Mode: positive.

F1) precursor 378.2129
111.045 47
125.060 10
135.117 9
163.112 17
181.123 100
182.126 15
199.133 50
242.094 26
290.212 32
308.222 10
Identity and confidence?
Likely formula C17H28O8 ([M+NH4]+, ion C17H32NO8+). Confidence 0.95. RT 12.8 min.
Assigned peaks: 199.133: C11H19O3+; 181.123: C11H17O2+; 163.112: C11H15O+; 135.117: C10H15+; 125.060: C7H9O2+; 111.045: C6H7O2+

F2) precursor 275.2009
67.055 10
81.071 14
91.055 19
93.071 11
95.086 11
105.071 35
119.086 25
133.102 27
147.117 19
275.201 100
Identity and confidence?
Composition C18H27O2+; not identified further. Class: Fatty Acyls. Confidence 1.00. RT 12.9 min.
Assigned peaks: 275.201: C18H27O2+ (precursor); 147.117: C11H15+; 133.102: C10H13+; 119.086: C9H11+; 105.071: C8H9+; 95.086: C7H11+; 93.071: C7H9+; 91.055: C7H7+; 81.071: C6H9+; 67.055: C5H7+

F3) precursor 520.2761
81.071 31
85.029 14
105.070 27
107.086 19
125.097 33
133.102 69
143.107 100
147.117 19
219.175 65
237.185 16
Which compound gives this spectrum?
Composition C24H42NO11+; not identified further. Confidence 0.97. RT 12.9 min.
Assigned peaks: 237.185: C15H25O2+; 219.175: C15H23O+; 147.117: C11H15+; 143.107: C8H15O2+; 133.102: C10H13+; 125.097: C8H13O+; 107.086: C8H11+; 105.070: C8H9+; 85.029: C4H5O2+; 81.071: C6H9+

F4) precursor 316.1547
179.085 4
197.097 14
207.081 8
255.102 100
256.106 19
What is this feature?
Composition C18H22NO4+; not identified further. Confidence 1.00. RT 12.9 min.
Assigned peaks: 255.102: C16H15O3+; 207.081: C15H11O+; 197.097: C14H13O+

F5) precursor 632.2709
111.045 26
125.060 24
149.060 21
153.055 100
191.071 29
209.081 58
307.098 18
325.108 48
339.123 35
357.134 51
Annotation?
Likely formula C32H38O12 ([M+NH4]+, ion C32H42NO12+). Confidence 0.99. RT 12.9 min.
Assigned peaks: 339.123: C20H19O5+; 325.108: C19H17O5+; 307.098: C19H15O4+; 209.081: C11H13O4+; 191.071: C11H11O3+; 153.055: C8H9O3+; 149.060: C9H9O2+; 125.060: C7H9O2+; 111.045: C6H7O2+
Ranked candidates for C32H38O12 [M+NH4]+: buddlenol C, COc1cc(C(O)C(CO)Oc2c(OC)cc(C3OCC4C(c5cc(OC)c(O)c(OC)c5)OCC34)cc2OC)ccc1O, p=10%; not listed, p=90%

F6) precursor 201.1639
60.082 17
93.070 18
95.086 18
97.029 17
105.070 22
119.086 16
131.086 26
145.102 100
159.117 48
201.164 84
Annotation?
Composition C15H21+; not identified further. Confidence 1.00. RT 12.9 min.
Assigned peaks: 201.164: C15H21+ (precursor); 159.117: C12H15+; 145.102: C11H13+; 131.086: C10H11+; 119.086: C9H11+; 105.070: C8H9+; 95.086: C7H11+; 93.070: C7H9+

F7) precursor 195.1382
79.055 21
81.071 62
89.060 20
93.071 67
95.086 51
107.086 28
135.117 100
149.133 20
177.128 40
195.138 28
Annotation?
Composition C12H19O2+; not identified further. Confidence 1.00. RT 12.9 min.
Assigned peaks: 195.138: C12H19O2+ (precursor); 177.128: C12H17O+; 149.133: C11H17+; 135.117: C10H15+; 107.086: C8H11+; 95.086: C7H11+; 93.071: C7H9+; 81.071: C6H9+; 79.055: C6H7+

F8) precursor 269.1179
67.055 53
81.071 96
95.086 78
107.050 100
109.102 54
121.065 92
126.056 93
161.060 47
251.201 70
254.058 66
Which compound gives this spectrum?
Likely formula C17H16O3 ([M+H]+, ion C17H17O3+). Confidence 0.95. RT 12.9 min.
Assigned peaks: 161.060: C10H9O2+; 121.065: C8H9O+; 107.050: C7H7O+; 95.086: C7H11+; 81.071: C6H9+; 67.055: C5H7+

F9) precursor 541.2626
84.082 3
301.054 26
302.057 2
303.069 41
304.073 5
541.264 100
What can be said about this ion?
Likely formula C25H42O11 ([M+Na]+, ion C25H42NaO11+). Confidence 0.97. RT 13.0 min.
Assigned peaks: 541.264: C25H42NaO11+ (precursor); 303.069: C10H16NaO9+; 301.054: C10H14NaO9+

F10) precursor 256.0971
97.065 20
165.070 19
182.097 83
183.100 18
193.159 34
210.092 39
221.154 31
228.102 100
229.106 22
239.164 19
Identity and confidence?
Likely formula C15H13NO3 ([M+H]+, ion C15H14NO3+). Confidence 0.84. RT 13.0 min.
Assigned peaks: 228.102: C14H14NO2+; 210.092: C14H12NO+; 182.097: C13H12N+; 165.070: C13H9+; 97.065: C6H9O+

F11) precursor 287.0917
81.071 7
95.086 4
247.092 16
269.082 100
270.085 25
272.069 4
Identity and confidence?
Likely formula C16H14O5 ([M+H]+, ion C16H15O5+). Confidence 0.96. RT 13.0 min.
Assigned peaks: 269.082: C16H13O4+; 81.071: C6H9+

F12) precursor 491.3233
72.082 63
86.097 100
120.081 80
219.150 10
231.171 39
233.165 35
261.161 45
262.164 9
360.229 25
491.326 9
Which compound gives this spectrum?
Likely formula C26H42N4O5 ([M+H]+, ion C26H43N4O5+). Class: Polypeptides. Confidence 0.99. RT 13.0 min.
Assigned peaks: 491.326: C26H43N4O5+ (precursor); 360.229: C20H30N3O3+; 261.161: C15H21N2O2+; 233.165: C14H21N2O+; 231.171: C11H23N2O3+; 219.150: C13H19N2O+; 120.081: C8H10N+; 86.097: C5H12N+; 72.082: C4H10N+

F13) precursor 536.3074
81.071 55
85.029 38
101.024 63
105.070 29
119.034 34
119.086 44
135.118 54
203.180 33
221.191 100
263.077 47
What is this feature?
Likely formula C25H42O11 ([M+NH4]+, ion C25H46NO11+). Confidence 0.98. RT 13.0 min.
Assigned peaks: 263.077: C10H15O8+; 221.191: C15H25O+; 203.180: C15H23+; 135.118: C10H15+; 119.086: C9H11+; 119.034: C4H7O4+; 105.070: C8H9+; 101.024: C4H5O3+; 85.029: C4H5O2+; 81.071: C6H9+

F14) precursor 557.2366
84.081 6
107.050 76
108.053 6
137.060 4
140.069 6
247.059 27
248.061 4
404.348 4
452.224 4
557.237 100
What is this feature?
Likely formula C25H42O11 ([M+K]+, ion C25H42KO11+). This ion alone may not settle the call. Confidence 0.92. RT 13.0 min.
Assigned peaks: 557.237: C25H42KO11+ (precursor); 247.059: C8H16KO6+; 137.060: C8H9O2+; 107.050: C7H7O+

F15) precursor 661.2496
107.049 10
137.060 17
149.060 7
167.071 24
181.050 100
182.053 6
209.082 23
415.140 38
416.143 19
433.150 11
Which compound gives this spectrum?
Likely formula C33H40O14 ([M+H]+, ion C33H41O14+). Class: Furanoid lignans. Confidence 0.96. RT 13.0 min.
Assigned peaks: 415.140: C22H23O8+; 209.082: C11H13O4+; 181.050: C9H9O4+; 167.071: C9H11O3+; 149.060: C9H9O2+; 137.060: C8H9O2+; 107.049: C7H7O+

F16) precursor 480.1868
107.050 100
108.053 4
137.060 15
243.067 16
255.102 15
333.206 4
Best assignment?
Not annotated. RT 13.0 min.

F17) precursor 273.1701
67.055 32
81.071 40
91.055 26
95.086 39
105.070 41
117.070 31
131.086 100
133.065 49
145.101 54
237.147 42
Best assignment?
Composition C14H25O5+; not identified further. Confidence 0.99. RT 13.0 min.
Assigned peaks: 145.101: C11H13+; 133.065: C9H9O+; 131.086: C10H11+; 117.070: C9H9+; 105.070: C8H9+; 95.086: C7H11+; 91.055: C7H7+; 81.071: C6H9+; 67.055: C5H7+

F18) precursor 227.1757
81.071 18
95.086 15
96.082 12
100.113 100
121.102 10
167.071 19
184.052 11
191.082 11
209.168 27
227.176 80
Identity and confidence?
Ion formula probably C12H23N2O2+. Confidence 0.84. RT 13.0 min.
Assigned peaks: 227.176: C12H23N2O2+ (precursor); 121.102: C9H13+; 100.113: C6H14N+; 96.082: C6H10N+; 95.086: C7H11+; 81.071: C6H9+

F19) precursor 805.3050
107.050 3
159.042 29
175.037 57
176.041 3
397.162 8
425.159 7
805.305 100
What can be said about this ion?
Unassigned. RT 13.0 min.

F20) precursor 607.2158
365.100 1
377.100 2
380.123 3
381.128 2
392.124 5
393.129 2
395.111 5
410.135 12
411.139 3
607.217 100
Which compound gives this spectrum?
Likely formula C31H36O11 ([M+Na]+, ion C31H36NaO11+). Class: 2-arylbenzofuran flavonoids. Confidence 0.97. RT 13.1 min.
Assigned peaks: 607.217: C31H36NaO11+ (precursor); 410.135: C21H23NaO7+•; 395.111: C20H20NaO7+; 392.124: C21H21NaO6+•; 377.100: C20H18NaO6+
Ranked candidates for C31H36O11 [M+Na]+: buddlenol B, COc1cc(C(O)C(CO)Oc2c(OC)cc(C3Oc4c(OC)cc(C=CCO)cc4C3CO)cc2OC)ccc1O, p=47%; not listed, p=53%

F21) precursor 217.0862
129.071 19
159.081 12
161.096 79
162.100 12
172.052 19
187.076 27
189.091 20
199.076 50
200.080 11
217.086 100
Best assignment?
Composition C13H13O3+; not identified further. Confidence 1.00. RT 13.1 min.
Assigned peaks: 217.086: C13H13O3+ (precursor); 199.076: C13H11O2+; 189.091: C12H13O2+; 187.076: C12H11O2+; 172.052: C11H8O2+•; 161.096: C11H13O+; 159.081: C11H11O+; 129.071: C10H9+

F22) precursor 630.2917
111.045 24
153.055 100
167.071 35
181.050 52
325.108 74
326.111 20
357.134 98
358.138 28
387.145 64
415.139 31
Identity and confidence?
Likely formula C33H40O11 ([M+NH4]+, ion C33H44NO11+). Confidence 0.99. RT 13.1 min.
Assigned peaks: 387.145: C21H23O7+; 357.134: C20H21O6+; 325.108: C19H17O5+; 181.050: C9H9O4+; 167.071: C9H11O3+; 153.055: C8H9O3+; 111.045: C6H7O2+

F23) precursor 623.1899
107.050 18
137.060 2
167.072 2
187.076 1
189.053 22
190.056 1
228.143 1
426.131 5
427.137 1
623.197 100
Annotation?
Unknown. RT 13.1 min.

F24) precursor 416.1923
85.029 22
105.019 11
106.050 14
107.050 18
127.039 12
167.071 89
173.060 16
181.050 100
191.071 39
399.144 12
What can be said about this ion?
Likely formula C19H26O9 ([M+NH4]+, ion C19H30NO9+). Confidence 0.94. RT 13.1 min.
Assigned peaks: 191.071: C11H11O3+; 181.050: C9H9O4+; 173.060: C11H9O2+; 167.071: C9H11O3+; 127.039: C6H7O3+; 107.050: C7H7O+; 105.019: C3H5O4+; 85.029: C4H5O2+

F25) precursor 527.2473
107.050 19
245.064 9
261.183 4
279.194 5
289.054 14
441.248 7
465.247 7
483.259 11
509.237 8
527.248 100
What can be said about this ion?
Likely formula C24H40O11 ([M+Na]+, ion C24H40NaO11+). Class: Prenol lipids. Confidence 0.98. RT 13.1 min.
Assigned peaks: 527.248: C24H40NaO11+ (precursor); 483.259: C23H40NaO9+; 465.247: C23H38NaO8+; 441.248: C21H38NaO8+; 289.054: C9H14NaO9+; 279.194: C15H28NaO3+; 261.183: C15H26NaO2+; 245.064: C8H14NaO7+; 107.050: C7H7O+

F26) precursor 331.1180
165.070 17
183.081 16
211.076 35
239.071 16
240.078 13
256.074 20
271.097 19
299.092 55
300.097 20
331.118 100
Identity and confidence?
Composition C18H19O6+; not identified further. Confidence 1.00. RT 13.1 min.
Assigned peaks: 331.118: C18H19O6+ (precursor); 299.092: C17H15O5+; 271.097: C16H15O4+; 256.074: C15H12O4+•; 239.071: C15H11O3+; 211.076: C14H11O2+; 183.081: C13H11O+; 165.070: C13H9+

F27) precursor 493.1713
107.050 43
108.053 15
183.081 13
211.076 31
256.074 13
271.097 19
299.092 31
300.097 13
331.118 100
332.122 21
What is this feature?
Composition C24H29O11+; not identified further. Confidence 0.99. RT 13.1 min.
Assigned peaks: 331.118: C18H19O6+; 299.092: C17H15O5+; 271.097: C16H15O4+; 256.074: C15H12O4+•; 211.076: C14H11O2+; 183.081: C13H11O+; 107.050: C7H7O+

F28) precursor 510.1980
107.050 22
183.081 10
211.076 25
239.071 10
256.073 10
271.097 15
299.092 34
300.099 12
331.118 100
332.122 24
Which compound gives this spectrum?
Likely formula C24H28O11 ([M+NH4]+, ion C24H32NO11+). Confidence 0.99. RT 13.1 min.
Assigned peaks: 331.118: C18H19O6+; 299.092: C17H15O5+; 271.097: C16H15O4+; 239.071: C15H11O3+; 211.076: C14H11O2+; 183.081: C13H11O+; 107.050: C7H7O+

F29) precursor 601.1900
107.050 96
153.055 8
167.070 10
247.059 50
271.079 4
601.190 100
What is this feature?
Likely formula C28H34O13 ([M+Na]+, ion C28H34NaO13+). Class: Organooxygen compounds. Confidence 0.95. RT 13.1 min.
Assigned peaks: 601.190: C28H34NaO13+ (precursor); 271.079: C10H16NaO7+; 247.059: C11H12NaO5+; 167.070: C9H11O3+; 153.055: C8H9O3+; 107.050: C7H7O+

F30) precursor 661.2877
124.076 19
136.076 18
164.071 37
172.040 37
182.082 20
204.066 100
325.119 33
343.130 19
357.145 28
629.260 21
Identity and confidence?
Likely formula C35H40N4O9 ([M+H]+, ion C35H41N4O9+). Confidence 0.96. RT 13.1 min.
Assigned peaks: 357.145: C19H21N2O5+; 343.130: C18H19N2O5+; 325.119: C18H17N2O4+; 204.066: C11H10NO3+; 182.082: C9H12NO3+; 172.040: C10H6NO2+; 164.071: C9H10NO2+; 136.076: C8H10NO+; 124.076: C7H10NO+

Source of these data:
Sample origin: Cyrtopodium glutiniferum
Acquired on: Q Exactive Plus
Preparation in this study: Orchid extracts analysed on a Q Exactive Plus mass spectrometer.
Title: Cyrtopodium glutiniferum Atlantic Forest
